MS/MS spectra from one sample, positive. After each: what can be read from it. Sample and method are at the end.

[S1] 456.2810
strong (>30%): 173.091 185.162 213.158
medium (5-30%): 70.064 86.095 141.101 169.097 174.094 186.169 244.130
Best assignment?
Ion C21H38N5O6+, likely [M+H]+ of C21H37N5O6; structure open. Class: Polypeptides. Eluted at 144 s.
Assigned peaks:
- 213.158 C11H21N2O2+
- 186.169 C8H20N5+
- 173.091 C7H13N2O3+
- 141.101 C7H13N2O+
- 86.095 C5H12N+
- 70.064 C4H8N+

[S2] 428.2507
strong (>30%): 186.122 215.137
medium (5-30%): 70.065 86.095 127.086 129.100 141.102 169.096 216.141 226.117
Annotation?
Ion C19H34N5O6+, likely [M+H]+ of C19H33N5O6; structure open. Class: Polypeptides. Eluted at 166 s.
Assigned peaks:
- 226.117 C10H16N3O3+
- 215.137 C10H19N2O3+
- 186.122 C8H16N3O2+
- 169.096 C8H13N2O2+
- 129.100 C6H13N2O+
- 127.086 C6H11N2O+
- 86.095 C5H12N+
- 70.065 C4H8N+
Chance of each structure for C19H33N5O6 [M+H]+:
- 0.08 CC(C)C(NC(=O)C1CCCN1C(=O)C(NC(=O)C(N)CC(N)=O)C(C)C)C(=O)O (in silico)
- 0.06 CC(N)C(=O)NC(C)C(=O)NC(C)C(=O)N1CCCC1C(=O)NC(C(=O)O)C(C)C
- 0.86 none of these

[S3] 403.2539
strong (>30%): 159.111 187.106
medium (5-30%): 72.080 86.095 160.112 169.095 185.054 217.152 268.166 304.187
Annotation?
Ion C18H35N4O6+, likely [M+H]+ of C18H34N4O6; structure open. Class: Polypeptides. Eluted at 184 s.
Assigned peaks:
- 217.152 C10H21N2O3+
- 187.106 C8H15N2O3+
- 185.054 C7H9N2O4+
- 169.095 C8H13N2O2+
- 159.111 C7H15N2O2+
- 86.095 C5H12N+
- 72.080 C4H10N+
Chance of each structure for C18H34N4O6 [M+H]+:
- 0.18 CC(C)C(NC(=O)C(NC(=O)C(NC(=O)C(N)CO)C(C)C)C(C)C)C(=O)O (in silico)
- 0.82 none of these

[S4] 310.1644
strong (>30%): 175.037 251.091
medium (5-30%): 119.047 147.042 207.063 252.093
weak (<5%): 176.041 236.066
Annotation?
Putatively Sinapine (C16H24NO5, [M]+): COc1cc(C=CC(=O)OCC[N+](C)(C)C)cc(OC)c1O. Eluted at 190 s.
Assigned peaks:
- 251.091 C13H15O5+ (*CCOC(=O)C=Cc1cc(OC)c(O)c(OC)c1)
- 207.063 C11H11O4+ (*C(=O)C=Cc1cc(OC)c(O)c(OC)c1)
- 147.042 C9H7O2+ coumaroyl acylium
- 119.047 C8H7O+

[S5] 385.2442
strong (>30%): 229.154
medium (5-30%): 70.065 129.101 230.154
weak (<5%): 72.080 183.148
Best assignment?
Ion C18H33N4O5+, likely [M+H]+ of C18H32N4O5; structure open. Class: Polypeptides. Eluted at 207 s.
Assigned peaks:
- 229.154 C11H21N2O3+
- 129.101 C6H13N2O+
- 70.065 C4H8N+
Chance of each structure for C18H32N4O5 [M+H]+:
- 0.04 CC(C)CC(NC(=O)C1CCCN1C(=O)CNC(=O)C(N)C(C)C)C(=O)O (in silico)
- 0.04 CCC(C)C(NC(=O)C1CCCN1C(=O)CNC(=O)C(N)C(C)C)C(=O)O (in silico)
- 0.03 CCC(C)C(NC(=O)C1CCCN1C(=O)C(NC(=O)CN)C(C)C)C(=O)O (in silico)
- 0.89 none of these

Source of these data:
Source given for the study: food metagenome
Instrument: maXis
Material: usipa (boiled maize flour)
Method: dilution 10x
Project: GFOP - subsets - Qemistree
